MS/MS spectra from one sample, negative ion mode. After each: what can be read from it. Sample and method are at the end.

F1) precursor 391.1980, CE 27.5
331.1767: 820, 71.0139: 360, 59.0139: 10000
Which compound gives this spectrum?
The ion is C18H31O9-. Estimated probability 1.00.
Peaks:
- 331.1767: C16H27O7- (loss of C2H4O2)
- 59.0139: C2H3O2-

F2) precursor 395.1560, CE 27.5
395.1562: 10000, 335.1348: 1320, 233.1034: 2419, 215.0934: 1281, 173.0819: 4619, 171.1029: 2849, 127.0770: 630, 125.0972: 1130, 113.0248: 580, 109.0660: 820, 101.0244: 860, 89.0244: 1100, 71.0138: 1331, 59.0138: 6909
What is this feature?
The ion is C16H27O11-. Estimated probability 1.00.
Peaks:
- 395.1562: precursor
- 335.1348: C14H23O9- (loss of C2H4O2)
- 233.1034: C10H17O6-
- 215.0934: C10H15O5-
- 173.0819: C8H13O4-
- 171.1029: C9H15O3-
- 127.0770: C7H11O2-
- 125.0972: C8H13O-
- 113.0248: C5H5O3-
- 109.0660: C7H9O-
- 101.0244: C4H5O3-
- 89.0244: C3H5O3-
- 71.0138: C3H3O2-
- 59.0138: C2H3O2-

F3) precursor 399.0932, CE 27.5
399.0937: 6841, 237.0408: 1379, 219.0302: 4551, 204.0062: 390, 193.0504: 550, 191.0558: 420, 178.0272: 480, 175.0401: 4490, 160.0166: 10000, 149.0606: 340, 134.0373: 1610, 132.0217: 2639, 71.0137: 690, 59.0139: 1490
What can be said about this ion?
Likely formula C17H20O11 ([M-H]-, ion C17H19O11-). Estimated probability 0.98.
Peaks:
- 399.0937: precursor
- 237.0408: C11H9O6-
- 219.0302: C11H7O5-
- 193.0504: C10H9O4-
- 191.0558: C7H11O6-
- 175.0401: C10H7O3-
- 134.0373: C8H6O2-•
- 71.0137: C3H3O2-
- 59.0139: C2H3O2-

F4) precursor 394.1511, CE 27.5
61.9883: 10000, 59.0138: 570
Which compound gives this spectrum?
The ion is C19H24NO8-. Estimated probability 0.96.
Peaks:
- 59.0138: C2H3O2-

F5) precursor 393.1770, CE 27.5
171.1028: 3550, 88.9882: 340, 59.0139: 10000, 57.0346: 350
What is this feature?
The ion is C17H29O10-. Estimated probability 0.98.
Peaks:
- 171.1028: C9H15O3-
- 59.0139: C2H3O2-

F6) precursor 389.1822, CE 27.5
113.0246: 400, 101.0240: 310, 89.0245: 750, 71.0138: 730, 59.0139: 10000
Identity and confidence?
The ion is C18H29O9-. Estimated probability 1.00.
Peaks:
- 113.0246: C5H5O3-
- 89.0245: C3H5O3-
- 71.0138: C3H3O2-
- 59.0139: C2H3O2-

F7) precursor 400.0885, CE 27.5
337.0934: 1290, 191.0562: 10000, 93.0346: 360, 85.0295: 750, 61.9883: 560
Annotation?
Tentative composition C16H18NO11-. Estimated probability 0.73.
Peaks:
- 191.0562: C7H11O6-
- 85.0295: C4H5O2-

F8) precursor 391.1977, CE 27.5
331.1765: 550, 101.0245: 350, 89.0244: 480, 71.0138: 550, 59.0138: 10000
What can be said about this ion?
The ion is C18H31O9-. Likely class: Fatty Acyls. Estimated probability 1.00.
Peaks:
- 331.1765: C16H27O7- (loss of C2H4O2)
- 89.0244: C3H5O3-
- 71.0138: C3H3O2-
- 59.0138: C2H3O2-

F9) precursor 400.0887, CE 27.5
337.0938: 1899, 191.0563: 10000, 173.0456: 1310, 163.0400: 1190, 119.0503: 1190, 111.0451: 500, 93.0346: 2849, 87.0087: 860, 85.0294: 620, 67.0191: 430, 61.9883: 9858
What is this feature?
Tentative composition C16H18NO11-. Estimated probability 0.73.
Peaks:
- 191.0563: C7H11O6-
- 173.0456: C7H9O5-
- 163.0400: C9H7O3-
- 119.0503: C8H7O-
- 111.0451: C6H7O2-
- 93.0346: C6H5O-
- 87.0087: C3H3O3-
- 85.0294: C4H5O2-
- 67.0191: C4H3O-

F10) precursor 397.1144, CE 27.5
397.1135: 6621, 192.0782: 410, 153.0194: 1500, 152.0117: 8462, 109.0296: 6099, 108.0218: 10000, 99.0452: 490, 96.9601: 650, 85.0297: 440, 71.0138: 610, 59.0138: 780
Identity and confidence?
Likely formula C18H22O10 ([M-H]-, ion C18H21O10-). Estimated probability 0.99.
Peaks:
- 397.1135: precursor
- 153.0194: C7H5O4-
- 152.0117: C7H4O4-•
- 109.0296: C6H5O2-
- 108.0218: C6H4O2-•
- 99.0452: C5H7O2-
- 85.0297: C4H5O2-
- 71.0138: C3H3O2-
- 59.0138: C2H3O2-

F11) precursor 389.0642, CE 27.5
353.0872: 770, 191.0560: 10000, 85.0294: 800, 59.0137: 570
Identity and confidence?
[M+Cl]- of C16H18O9: Chlorogenic Acid, O=C(C=Cc1ccc(O)c(O)c1)OC1CC(O)(C(=O)O)CC(O)C1O, or an isomer much like it. Estimated probability 0.93.
Ranked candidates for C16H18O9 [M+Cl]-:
- Chlorogenic Acid, O=C(C=Cc1ccc(O)c(O)c1)OC1CC(O)(C(=O)O)CC(O)C1O (0.34)
- 1-Caffeoylquinic acid, O=C(C=Cc1ccc(O)c(O)c1)OC1(C(=O)O)CC(O)C(O)C(O)C1 (0.29)
- CC1(C(=O)O)CC(O)C(O)C(OC(=O)C=Cc2ccc(O)c(O)c2)O1 (0.06)
- Cryptochlorogenic acid, O=C(C=Cc1ccc(O)c(O)c1)OC1C(O)CC(O)(C(=O)O)CC1O (0.05)
- O=C(C=Cc1ccc(O)c(O)c1)OC(=O)C1(O)CC(O)C(O)C(O)C1 (0.04)
- something else (0.22)
Peaks:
- 353.0872: C16H17O9- (loss of HCl)
- 191.0560: C7H11O6-
- 85.0294: C4H5O2-
- 59.0137: C2H3O2-

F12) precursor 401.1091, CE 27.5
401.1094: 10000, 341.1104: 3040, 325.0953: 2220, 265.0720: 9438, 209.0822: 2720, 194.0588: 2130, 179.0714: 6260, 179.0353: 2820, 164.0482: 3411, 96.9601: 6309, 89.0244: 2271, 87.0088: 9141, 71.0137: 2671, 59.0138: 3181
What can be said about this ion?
The ion is C17H21O11-. Estimated probability 1.00.
Peaks:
- 401.1094: precursor
- 265.0720: C13H13O6-
- 209.0822: C11H13O4-
- 194.0588: C10H10O4-•
- 179.0714: C10H11O3-
- 179.0353: C9H7O4-
- 164.0482: C9H8O3-•
- 89.0244: C3H5O3-
- 87.0088: C3H3O3-
- 71.0137: C3H3O2-
- 59.0138: C2H3O2-

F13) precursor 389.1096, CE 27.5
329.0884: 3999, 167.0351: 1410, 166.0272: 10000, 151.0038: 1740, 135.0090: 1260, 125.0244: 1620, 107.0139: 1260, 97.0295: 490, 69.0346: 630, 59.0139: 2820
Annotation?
The ion is C16H21O11-. Estimated probability 0.97.
Peaks:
- 329.0884: C14H17O9- (loss of C2H4O2)
- 167.0351: C8H7O4-
- 166.0272: C8H6O4-•
- 125.0244: C6H5O3-
- 97.0295: C5H5O2-
- 69.0346: C4H5O-
- 59.0139: C2H3O2-

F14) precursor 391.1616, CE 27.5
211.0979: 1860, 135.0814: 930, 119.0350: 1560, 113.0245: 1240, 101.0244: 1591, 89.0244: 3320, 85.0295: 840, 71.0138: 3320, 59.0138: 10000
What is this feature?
The ion is C17H27O10-. Estimated probability 1.00.
Peaks:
- 211.0979: C11H15O4-
- 135.0814: C9H11O-
- 119.0350: C4H7O4-
- 113.0245: C5H5O3-
- 101.0244: C4H5O3-
- 89.0244: C3H5O3-
- 85.0295: C4H5O2-
- 71.0138: C3H3O2-
- 59.0138: C2H3O2-

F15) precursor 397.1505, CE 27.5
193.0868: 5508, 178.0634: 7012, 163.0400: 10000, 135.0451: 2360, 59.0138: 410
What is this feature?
Likely formula C19H26O9 ([M-H]-, ion C19H25O9-). Estimated probability 0.98.
Peaks:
- 193.0868: C11H13O3-
- 178.0634: C10H10O3-•
- 163.0400: C9H7O3-
- 135.0451: C8H7O2-
- 59.0138: C2H3O2-

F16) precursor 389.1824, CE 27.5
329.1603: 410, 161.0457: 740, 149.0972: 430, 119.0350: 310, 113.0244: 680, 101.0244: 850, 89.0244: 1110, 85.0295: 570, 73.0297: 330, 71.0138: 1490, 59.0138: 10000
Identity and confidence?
Likely formula C18H30O9 ([M-H]-, ion C18H29O9-). Estimated probability 0.99.
Peaks:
- 329.1603: C16H25O7- (loss of C2H4O2)
- 161.0457: C6H9O5-
- 149.0972: C10H13O-
- 113.0244: C5H5O3-
- 101.0244: C4H5O3-
- 89.0244: C3H5O3-
- 85.0295: C4H5O2-
- 71.0138: C3H3O2-
- 59.0138: C2H3O2-

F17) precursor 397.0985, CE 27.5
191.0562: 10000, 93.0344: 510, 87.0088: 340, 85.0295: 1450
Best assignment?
Level 4: C14H21O13-.
Peaks:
- 191.0562: C7H11O6-
- 93.0344: C6H5O-
- 85.0295: C4H5O2-

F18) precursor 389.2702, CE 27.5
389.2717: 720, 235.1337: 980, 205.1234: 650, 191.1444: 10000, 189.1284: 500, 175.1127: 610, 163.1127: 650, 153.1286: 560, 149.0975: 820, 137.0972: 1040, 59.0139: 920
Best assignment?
Likely formula C24H38O4 ([M-H]-, ion C24H37O4-). Estimated probability 0.98.
Ranked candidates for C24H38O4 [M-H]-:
- CCCC1(C(O)CC=CC2C(C)CC(=O)C2CC=CCCCC(=O)O)CCC1 (0.08)
- CC(O)(C=CC1CCC(=O)C1CC=CCCCC(=O)O)CCC1CCCCC1 (in silico) (0.03)
- something else (0.89)
Peaks:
- 389.2717: precursor
- 235.1337: C14H19O3-
- 205.1234: C13H17O2-
- 191.1444: C13H19O-
- 189.1284: C13H17O-
- 175.1127: C12H15O-
- 163.1127: C11H15O-
- 153.1286: C10H17O-
- 149.0975: C10H13O-
- 137.0972: C9H13O-
- 59.0139: C2H3O2-

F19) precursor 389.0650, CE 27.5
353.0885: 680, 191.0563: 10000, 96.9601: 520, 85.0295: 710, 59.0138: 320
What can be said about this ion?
[M+Cl]- of C16H18O9: Chlorogenic Acid, O=C(C=Cc1ccc(O)c(O)c1)OC1CC(O)(C(=O)O)CC(O)C1O, or an isomer much like it. Estimated probability 0.93.
Ranked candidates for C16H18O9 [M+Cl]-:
- Chlorogenic Acid, O=C(C=Cc1ccc(O)c(O)c1)OC1CC(O)(C(=O)O)CC(O)C1O (0.34)
- 1-Caffeoylquinic acid, O=C(C=Cc1ccc(O)c(O)c1)OC1(C(=O)O)CC(O)C(O)C(O)C1 (0.29)
- CC1(C(=O)O)CC(O)C(O)C(OC(=O)C=Cc2ccc(O)c(O)c2)O1 (0.06)
- Cryptochlorogenic acid, O=C(C=Cc1ccc(O)c(O)c1)OC1C(O)CC(O)(C(=O)O)CC1O (0.05)
- O=C(C=Cc1ccc(O)c(O)c1)OC(=O)C1(O)CC(O)C(O)C(O)C1 (0.04)
- something else (0.22)
Peaks:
- 353.0885: C16H17O9- (loss of HCl)
- 191.0563: C7H11O6-
- 85.0295: C4H5O2-

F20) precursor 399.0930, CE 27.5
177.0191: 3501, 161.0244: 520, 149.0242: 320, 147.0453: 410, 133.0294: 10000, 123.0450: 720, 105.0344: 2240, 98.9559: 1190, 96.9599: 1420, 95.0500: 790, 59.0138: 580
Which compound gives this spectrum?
The ion is C17H19O11-. Estimated probability 1.00.
Peaks:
- 177.0191: C9H5O4-
- 161.0244: C9H5O3-
- 147.0453: C9H7O2-
- 133.0294: C8H5O2-
- 123.0450: C7H7O2-
- 105.0344: C7H5O-
- 95.0500: C6H7O-
- 59.0138: C2H3O2-

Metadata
Organism listed for the study: Illicium henryi
MS platform: Q Exactive
Project: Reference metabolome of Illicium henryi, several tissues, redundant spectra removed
